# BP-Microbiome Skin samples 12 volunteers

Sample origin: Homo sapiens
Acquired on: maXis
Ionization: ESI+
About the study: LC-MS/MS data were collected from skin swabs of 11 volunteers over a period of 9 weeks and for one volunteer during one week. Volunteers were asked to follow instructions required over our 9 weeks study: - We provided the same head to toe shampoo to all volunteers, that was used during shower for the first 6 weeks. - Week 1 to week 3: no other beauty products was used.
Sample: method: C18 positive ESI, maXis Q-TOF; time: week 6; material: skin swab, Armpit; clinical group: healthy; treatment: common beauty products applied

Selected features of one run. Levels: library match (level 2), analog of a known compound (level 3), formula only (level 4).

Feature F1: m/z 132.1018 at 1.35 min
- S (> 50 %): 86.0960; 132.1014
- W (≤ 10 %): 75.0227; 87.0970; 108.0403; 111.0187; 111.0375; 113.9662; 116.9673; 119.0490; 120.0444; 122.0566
Ion C6H14NO2+, likely [M+H]+ of C6H13NO2; structure open. Class: Carboxylic acids and derivatives.
Peak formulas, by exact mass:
- m/z 132.1014 precursor
- m/z 86.0960 C5H12N+ (CH2O2 lost)
Possible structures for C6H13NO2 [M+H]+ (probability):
- 21% Leucine, CC(C)CC(N)C(=O)O
- 4% Isoleucine, CCC(C)C(N)C(=O)O
- 75% other

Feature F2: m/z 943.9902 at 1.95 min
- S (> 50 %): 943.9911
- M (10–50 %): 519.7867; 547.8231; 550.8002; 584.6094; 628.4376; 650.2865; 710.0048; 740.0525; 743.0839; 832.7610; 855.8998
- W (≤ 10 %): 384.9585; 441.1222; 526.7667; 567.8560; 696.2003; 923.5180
Unknown.

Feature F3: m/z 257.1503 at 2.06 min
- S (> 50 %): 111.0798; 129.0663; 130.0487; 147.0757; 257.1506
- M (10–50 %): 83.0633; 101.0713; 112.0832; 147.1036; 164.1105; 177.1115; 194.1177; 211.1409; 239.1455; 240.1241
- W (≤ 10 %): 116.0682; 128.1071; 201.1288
Ion C12H21N2O4+, likely [M+H]+ of C12H20N2O4; structure open. Class: Carboxylic acids and derivatives.
Peak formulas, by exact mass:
- m/z 257.1506 precursor
- m/z 240.1241 C12H18NO4+ (NH3 lost)
- m/z 194.1177 C11H16NO2+ (CH5NO2 lost)
- m/z 177.1115 C8H17O4+ (C4H4N2 lost)
- m/z 147.0757 C5H11N2O3+
- m/z 130.0487 C5H8NO3+
- m/z 129.0663 C5H9N2O2+
- m/z 128.1071 C7H14NO+
- m/z 111.0798 C7H11O+
- m/z 101.0713 C4H9N2O+
Possible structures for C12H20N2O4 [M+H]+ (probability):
- 30% N(2)-[(2E)-3-methylhex-2-enoyl]-glutamine, CCCC(C)=CC(=O)NC(CCC(N)=O)C(=O)O
- 3% 5-amino-2-(hept-2-enoylamino)-5-oxopentanoic acid, CCCCC=CC(=O)NC(CCC(N)=O)C(=O)O (in silico)
- 67% other

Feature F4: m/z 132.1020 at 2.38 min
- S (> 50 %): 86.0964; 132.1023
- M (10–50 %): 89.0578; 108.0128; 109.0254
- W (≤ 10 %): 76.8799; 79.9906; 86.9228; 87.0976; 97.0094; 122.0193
Ion C6H14NO2+, likely [M+H]+ of C6H13NO2; structure open. Class: Carboxylic acids and derivatives.
Peak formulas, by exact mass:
- m/z 132.1023 precursor
- m/z 86.0964 C5H12N+ (CH2O2 lost)
Possible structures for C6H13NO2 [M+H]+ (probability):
- 34% Leucine, CC(C)CC(N)C(=O)O
- 66% other

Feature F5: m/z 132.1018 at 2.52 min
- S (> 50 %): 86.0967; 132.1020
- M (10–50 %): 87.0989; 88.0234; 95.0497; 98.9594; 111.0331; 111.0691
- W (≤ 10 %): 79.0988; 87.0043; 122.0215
Composition C6H14NO2+; not identified further. Class: Carboxylic acids and derivatives. Possibly formed in the source.
Peak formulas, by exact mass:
- m/z 132.1020 precursor
- m/z 86.0967 C5H12N+ (CH2O2 lost)

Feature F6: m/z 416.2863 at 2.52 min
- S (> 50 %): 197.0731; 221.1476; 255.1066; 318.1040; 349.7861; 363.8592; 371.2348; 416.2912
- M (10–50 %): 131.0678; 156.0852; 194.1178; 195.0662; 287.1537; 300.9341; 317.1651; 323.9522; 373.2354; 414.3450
No annotation.

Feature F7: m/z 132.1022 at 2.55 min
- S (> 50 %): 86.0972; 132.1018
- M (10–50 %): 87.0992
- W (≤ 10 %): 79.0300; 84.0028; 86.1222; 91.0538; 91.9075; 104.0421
Ion C6H14NO2+, likely [M+H]+ of C6H13NO2; structure open. Class: Carboxylic acids and derivatives.
Peak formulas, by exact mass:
- m/z 132.1018 precursor
- m/z 86.0972 C5H12N+ (CH2O2 lost)
Possible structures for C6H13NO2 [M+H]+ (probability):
- 34% Leucine, CC(C)CC(N)C(=O)O
- 66% other

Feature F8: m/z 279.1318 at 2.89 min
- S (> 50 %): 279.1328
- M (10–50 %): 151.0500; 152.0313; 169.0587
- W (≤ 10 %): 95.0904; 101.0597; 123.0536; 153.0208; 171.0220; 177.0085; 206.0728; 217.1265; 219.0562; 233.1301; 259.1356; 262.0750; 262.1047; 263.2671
Ion C12H20N2NaO4+, likely [M+Na]+ of C12H20N2O4; structure open. Class: Carboxylic acids and derivatives. Another ion of the same compound would help confirm this.
Peak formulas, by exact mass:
- m/z 279.1328 precursor
- m/z 262.1047 C12H17NNaO4+ (NH3 lost)
- m/z 169.0587 C5H10N2NaO3+
- m/z 152.0313 C5H7NNaO3+
- m/z 151.0500 C7H7N2O2+
- m/z 123.0536 C4H8N2NaO+
- m/z 101.0597 C5H9O2+

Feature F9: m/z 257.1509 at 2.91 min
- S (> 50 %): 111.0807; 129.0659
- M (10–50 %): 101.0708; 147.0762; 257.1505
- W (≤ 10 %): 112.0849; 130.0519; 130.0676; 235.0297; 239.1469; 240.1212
Ion C12H21N2O4+, likely [M+H]+ of C12H20N2O4; structure open. Class: Carboxylic acids and derivatives.
Peak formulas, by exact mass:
- m/z 257.1505 precursor
- m/z 240.1212 C12H18NO4+ (NH3 lost)
- m/z 147.0762 C5H11N2O3+
- m/z 129.0659 C5H9N2O2+
- m/z 111.0807 C7H11O+
- m/z 101.0708 C4H9N2O+
Possible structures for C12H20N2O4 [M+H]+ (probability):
- 30% N(2)-[(2E)-3-methylhex-2-enoyl]-glutamine, CCCC(C)=CC(=O)NC(CCC(N)=O)C(=O)O
- 70% other

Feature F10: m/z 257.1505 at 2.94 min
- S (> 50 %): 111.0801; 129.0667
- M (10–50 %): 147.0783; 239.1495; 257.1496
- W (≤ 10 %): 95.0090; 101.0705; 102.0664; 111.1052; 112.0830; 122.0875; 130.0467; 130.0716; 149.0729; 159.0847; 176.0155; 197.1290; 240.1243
Ion C12H21N2O4+, likely [M+H]+ of C12H20N2O4; structure open.
Peak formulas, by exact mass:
- m/z 257.1496 precursor
- m/z 240.1243 C12H18NO4+ (NH3 lost)
- m/z 197.1290 C10H17N2O2+ (C2H4O2 lost)
- m/z 129.0667 C5H9N2O2+
- m/z 111.0801 C7H11O+
- m/z 101.0705 C4H9N2O+
Possible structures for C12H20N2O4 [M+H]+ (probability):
- 30% N(2)-[(2E)-3-methylhex-2-enoyl]-glutamine, CCCC(C)=CC(=O)NC(CCC(N)=O)C(=O)O
- 70% other

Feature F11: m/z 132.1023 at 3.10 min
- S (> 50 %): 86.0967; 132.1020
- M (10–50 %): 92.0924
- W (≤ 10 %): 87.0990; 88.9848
Ion C6H14NO2+, likely [M+H]+ of C6H13NO2; structure open. Class: Carboxylic acids and derivatives.
Peak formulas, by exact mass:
- m/z 132.1020 precursor
- m/z 86.0967 C5H12N+ (CH2O2 lost)
Possible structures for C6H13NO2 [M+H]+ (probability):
- 34% Leucine, CC(C)CC(N)C(=O)O
- 66% other

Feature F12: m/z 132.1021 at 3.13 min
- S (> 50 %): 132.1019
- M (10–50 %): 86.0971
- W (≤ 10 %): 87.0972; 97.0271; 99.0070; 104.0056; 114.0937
Ion C6H14NO2+, likely [M+H]+ of C6H13NO2; structure open.
Peak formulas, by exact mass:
- m/z 132.1019 precursor
- m/z 86.0971 C5H12N+ (CH2O2 lost)
Possible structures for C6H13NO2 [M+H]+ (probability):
- 34% Isoleucine, CCC(C)C(N)C(=O)O
- 66% other

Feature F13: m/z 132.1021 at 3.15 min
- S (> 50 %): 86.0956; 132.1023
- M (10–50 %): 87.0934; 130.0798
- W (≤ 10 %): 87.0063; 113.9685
Ion C6H14NO2+, likely [M+H]+ of C6H13NO2; structure open. Class: Carboxylic acids and derivatives.
Peak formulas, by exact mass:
- m/z 132.1023 precursor
- m/z 86.0956 C5H12N+ (CH2O2 lost)
Possible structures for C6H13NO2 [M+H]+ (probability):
- 30% Isoleucine, CCC(C)C(N)C(=O)O
- 4% Leucine, CC(C)CC(N)C(=O)O
- 66% other

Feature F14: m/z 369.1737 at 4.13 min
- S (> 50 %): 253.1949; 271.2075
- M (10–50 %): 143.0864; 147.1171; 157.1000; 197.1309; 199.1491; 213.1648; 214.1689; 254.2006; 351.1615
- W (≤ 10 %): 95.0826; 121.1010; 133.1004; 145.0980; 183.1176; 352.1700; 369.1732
C19H28O5S, [M+H]+: dehydroepiandrosterone sulfate or an isomer (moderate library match). CC12CCC3C(CC=C4CC(OS(=O)(=O)O)CCC43C)C1CCC2=O. Belongs to Lipids and lipid-like molecules / Steroids and steroid derivatives.
Peak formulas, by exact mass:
- m/z 369.1732 precursor
- m/z 351.1615 C19H27O4S+ (H2O lost)
- m/z 271.2075 C19H27O+ (H2O4S lost)
- m/z 213.1648 C16H21+
- m/z 199.1491 C15H19+
- m/z 197.1309 C15H17+
- m/z 183.1176 C14H15+
- m/z 157.1000 C12H13+
- m/z 147.1171 C11H15+
- m/z 143.0864 C11H11+
- m/z 133.1004 C10H13+
- m/z 121.1010 C9H13+

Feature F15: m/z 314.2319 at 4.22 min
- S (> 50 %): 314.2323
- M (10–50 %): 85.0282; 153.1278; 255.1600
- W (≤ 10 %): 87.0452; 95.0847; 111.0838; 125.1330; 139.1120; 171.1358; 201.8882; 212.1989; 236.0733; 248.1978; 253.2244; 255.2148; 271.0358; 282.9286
Composition C17H32NO4+; not identified further. Class: Fatty Acyls.
Peak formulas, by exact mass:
- m/z 314.2323 precursor
- m/z 255.1600 C14H23O4+ (C3H9N lost)
- m/z 212.1989 C13H26NO+
- m/z 153.1278 C10H17O+
- m/z 139.1120 C9H15O+
- m/z 125.1330 C9H17+
- m/z 95.0847 C7H11+
- m/z 87.0452 C4H7O2+
- m/z 85.0282 C4H5O2+

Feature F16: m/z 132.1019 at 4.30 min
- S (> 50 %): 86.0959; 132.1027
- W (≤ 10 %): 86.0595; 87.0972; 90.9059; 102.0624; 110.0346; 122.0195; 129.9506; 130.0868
Ion C6H14NO2+, likely [M+H]+ of C6H13NO2; structure open. Class: Carboxylic acids and derivatives.
Peak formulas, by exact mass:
- m/z 132.1027 precursor
- m/z 86.0959 C5H12N+ (CH2O2 lost)
- m/z 86.0595 C4H8NO+ (C2H6O lost)
Possible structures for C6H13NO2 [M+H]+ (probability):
- 5% 2-(propylamino)propanoic acid, CCCNC(C)C(=O)O
- 5% Leucine, CC(C)CC(N)C(=O)O
- 90% other

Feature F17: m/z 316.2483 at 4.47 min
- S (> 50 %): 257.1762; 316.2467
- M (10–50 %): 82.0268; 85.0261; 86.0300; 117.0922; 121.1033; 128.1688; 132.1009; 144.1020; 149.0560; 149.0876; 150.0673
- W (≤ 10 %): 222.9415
Composition C17H34NO4+; not identified further. Class: Fatty Acyls.
Peak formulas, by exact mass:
- m/z 316.2467 precursor
- m/z 257.1762 C14H25O4+ (C3H9N lost)
- m/z 144.1020 C7H14NO2+
- m/z 132.1009 C6H14NO2+
- m/z 117.0922 C6H13O2+

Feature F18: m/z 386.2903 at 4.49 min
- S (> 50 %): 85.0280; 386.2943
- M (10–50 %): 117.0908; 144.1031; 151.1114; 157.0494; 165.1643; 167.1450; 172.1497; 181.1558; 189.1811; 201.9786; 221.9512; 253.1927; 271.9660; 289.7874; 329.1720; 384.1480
acylcarnitine; CAR 14:1;O; C21H39NO5; [M+H]+. Only the carbons, unsaturation and extra oxygens of the chain are known.
Peak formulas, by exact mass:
- m/z 386.2943 precursor
- m/z 253.1927 C19H25+
- m/z 165.1643 C12H21+
- m/z 157.0494 C7H9O4+
- m/z 151.1114 C10H15O+
- m/z 144.1031 C7H14NO2+
- m/z 117.0908 C6H13O2+
- m/z 85.0280 C4H5O2+

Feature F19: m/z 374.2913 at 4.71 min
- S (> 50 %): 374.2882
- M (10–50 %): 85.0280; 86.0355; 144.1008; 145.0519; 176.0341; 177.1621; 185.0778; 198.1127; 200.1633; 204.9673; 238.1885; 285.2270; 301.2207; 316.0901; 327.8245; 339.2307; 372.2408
Level 3: CAR 13:0;O | C20H39NO5 | [M+H]+.
Peak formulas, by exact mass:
- m/z 374.2882 precursor
- m/z 200.1633 C11H22NO2+
- m/z 198.1127 C10H16NO3+
- m/z 177.1621 C13H21+
- m/z 144.1008 C7H14NO2+
- m/z 85.0280 C4H5O2+

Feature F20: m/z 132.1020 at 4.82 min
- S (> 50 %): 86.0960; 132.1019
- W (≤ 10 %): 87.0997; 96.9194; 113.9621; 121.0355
Ion C6H14NO2+, likely [M+H]+ of C6H13NO2; structure open.
Peak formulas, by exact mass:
- m/z 132.1019 precursor
- m/z 86.0960 C5H12N+ (CH2O2 lost)
Possible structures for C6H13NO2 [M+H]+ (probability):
- 31% Leucine, CC(C)CC(N)C(=O)O
- 6% Isoleucine, CCC(C)C(N)C(=O)O
- 63% other

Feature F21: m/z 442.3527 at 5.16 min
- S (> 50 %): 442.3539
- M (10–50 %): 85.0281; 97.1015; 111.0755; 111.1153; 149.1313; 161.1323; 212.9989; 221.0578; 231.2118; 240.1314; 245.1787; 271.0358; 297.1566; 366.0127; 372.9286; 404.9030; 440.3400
[M+H]+ of CAR 18:1;O, C25H47NO5 (rule-based lipid annotation). The places of the oxygens and of any double bond are not determined.
Peak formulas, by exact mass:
- m/z 442.3539 precursor
- m/z 231.2118 C17H27+
- m/z 161.1323 C12H17+
- m/z 149.1313 C11H17+
- m/z 111.1153 C8H15+
- m/z 97.1015 C7H13+
- m/z 85.0281 C4H5O2+

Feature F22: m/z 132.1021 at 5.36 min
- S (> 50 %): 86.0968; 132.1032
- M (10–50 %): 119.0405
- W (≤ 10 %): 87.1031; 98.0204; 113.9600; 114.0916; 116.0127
Ion C6H14NO2+, likely [M+H]+ of C6H13NO2; structure open. Class: Carboxylic acids and derivatives.
Peak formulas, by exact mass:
- m/z 132.1032 precursor
- m/z 114.0916 C6H12NO+ (H2O lost)
- m/z 86.0968 C5H12N+ (CH2O2 lost)
Possible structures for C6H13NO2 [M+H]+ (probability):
- 30% Leucine, CC(C)CC(N)C(=O)O
- 7% Isoleucine, CCC(C)C(N)C(=O)O
- 63% other

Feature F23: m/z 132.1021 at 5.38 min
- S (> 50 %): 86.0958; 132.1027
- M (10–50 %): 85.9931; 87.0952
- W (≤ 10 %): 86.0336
Ion C6H14NO2+, likely [M+H]+ of C6H13NO2; structure open. Class: Carboxylic acids and derivatives.
Peak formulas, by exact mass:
- m/z 132.1027 precursor
- m/z 86.0958 C5H12N+ (CH2O2 lost)
Possible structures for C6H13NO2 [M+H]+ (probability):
- 37% Leucine, CC(C)CC(N)C(=O)O
- 3% Isoleucine, CCC(C)C(N)C(=O)O
- 60% other

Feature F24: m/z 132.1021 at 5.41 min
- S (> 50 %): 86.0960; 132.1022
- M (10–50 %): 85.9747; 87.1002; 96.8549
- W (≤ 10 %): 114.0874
Ion C6H14NO2+, likely [M+H]+ of C6H13NO2; structure open. Class: Carboxylic acids and derivatives.
Peak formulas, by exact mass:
- m/z 132.1022 precursor
- m/z 86.0960 C5H12N+ (CH2O2 lost)
Possible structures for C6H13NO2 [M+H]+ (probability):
- 25% Isoleucine, CCC(C)C(N)C(=O)O
- 4% Leucine, CC(C)CC(N)C(=O)O
- 71% other

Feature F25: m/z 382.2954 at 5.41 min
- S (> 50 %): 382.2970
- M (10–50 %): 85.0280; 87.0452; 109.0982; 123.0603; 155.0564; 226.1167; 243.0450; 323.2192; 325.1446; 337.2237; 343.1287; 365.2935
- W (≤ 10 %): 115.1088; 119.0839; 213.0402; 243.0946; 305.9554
acylcarnitine; CAR 15:2; C22H39NO4; [M+H]+. The chain is known only by its carbons and double bonds.
Peak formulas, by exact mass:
- m/z 382.2970 precursor
- m/z 323.2192 C19H31O4+ (C3H9N lost)
- m/z 119.0839 C9H11+
- m/z 87.0452 C4H7O2+
- m/z 85.0280 C4H5O2+

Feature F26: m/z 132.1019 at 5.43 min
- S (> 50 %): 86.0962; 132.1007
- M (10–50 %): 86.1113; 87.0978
Ion C6H14NO2+, likely [M+H]+ of C6H13NO2; structure open. Class: Carboxylic acids and derivatives.
Peak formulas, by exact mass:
- m/z 132.1007 precursor
- m/z 86.0962 C5H12N+ (CH2O2 lost)
Possible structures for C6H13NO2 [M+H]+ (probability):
- 30% Isoleucine, CCC(C)C(N)C(=O)O
- 23% Leucine, CC(C)CC(N)C(=O)O
- 4% Norleucine, CCCCC(N)C(=O)O
- 43% other

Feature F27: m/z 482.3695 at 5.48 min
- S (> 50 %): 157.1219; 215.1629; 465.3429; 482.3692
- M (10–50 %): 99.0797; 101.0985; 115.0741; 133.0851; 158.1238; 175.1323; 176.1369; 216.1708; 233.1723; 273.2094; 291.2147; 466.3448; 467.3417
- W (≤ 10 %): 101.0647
Ion C24H52NO8+, likely [M+NH4]+ of C24H48O8; structure open.
Peak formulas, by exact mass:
- m/z 482.3692 precursor
- m/z 465.3429 C24H49O8+ (NH3 lost)
- m/z 291.2147 C15H31O5+
- m/z 233.1723 C12H25O4+
- m/z 215.1629 C12H23O3+
- m/z 175.1323 C9H19O3+
- m/z 157.1219 C9H17O2+
- m/z 133.0851 C6H13O3+
- m/z 115.0741 C6H11O2+
- m/z 99.0797 C6H11O+
Possible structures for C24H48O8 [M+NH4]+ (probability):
- 10% CCC(C)(C)C(=O)OCCCOCCCOCCCOCCCOCCCOCCCO
- 9% C=CCOCC(C)OCC(C)OCC(C)OCC(C)OCC(C)OCC(C)OCC(C)O (in silico)
- 81% other

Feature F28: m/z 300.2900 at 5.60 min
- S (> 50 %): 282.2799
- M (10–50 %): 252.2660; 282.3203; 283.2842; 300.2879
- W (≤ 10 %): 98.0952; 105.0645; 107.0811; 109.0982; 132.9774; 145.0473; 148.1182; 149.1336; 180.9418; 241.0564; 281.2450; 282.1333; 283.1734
Composition C18H38NO2+; not identified further.
Peak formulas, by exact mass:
- m/z 300.2879 precursor
- m/z 282.2799 C18H36NO+ (H2O lost)
- m/z 252.2660 C17H34N+ (CH4O2 lost)
- m/z 149.1336 C11H17+
- m/z 98.0952 C6H12N+

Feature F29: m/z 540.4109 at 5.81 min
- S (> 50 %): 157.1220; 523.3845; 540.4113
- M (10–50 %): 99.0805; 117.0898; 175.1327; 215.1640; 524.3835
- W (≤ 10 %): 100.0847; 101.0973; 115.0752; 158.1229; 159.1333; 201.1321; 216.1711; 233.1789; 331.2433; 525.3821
Composition C27H58NO9+; not identified further.
Peak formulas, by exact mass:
- m/z 540.4113 precursor
- m/z 524.3835 C26H54NO9+ (CH4 lost)
- m/z 523.3845 C27H55O9+ (NH3 lost)
- m/z 215.1640 C12H23O3+
- m/z 175.1327 C9H19O3+
- m/z 157.1220 C9H17O2+
- m/z 117.0898 C6H13O2+
- m/z 115.0752 C6H11O2+
- m/z 101.0973 C6H13O+
- m/z 99.0805 C6H11O+
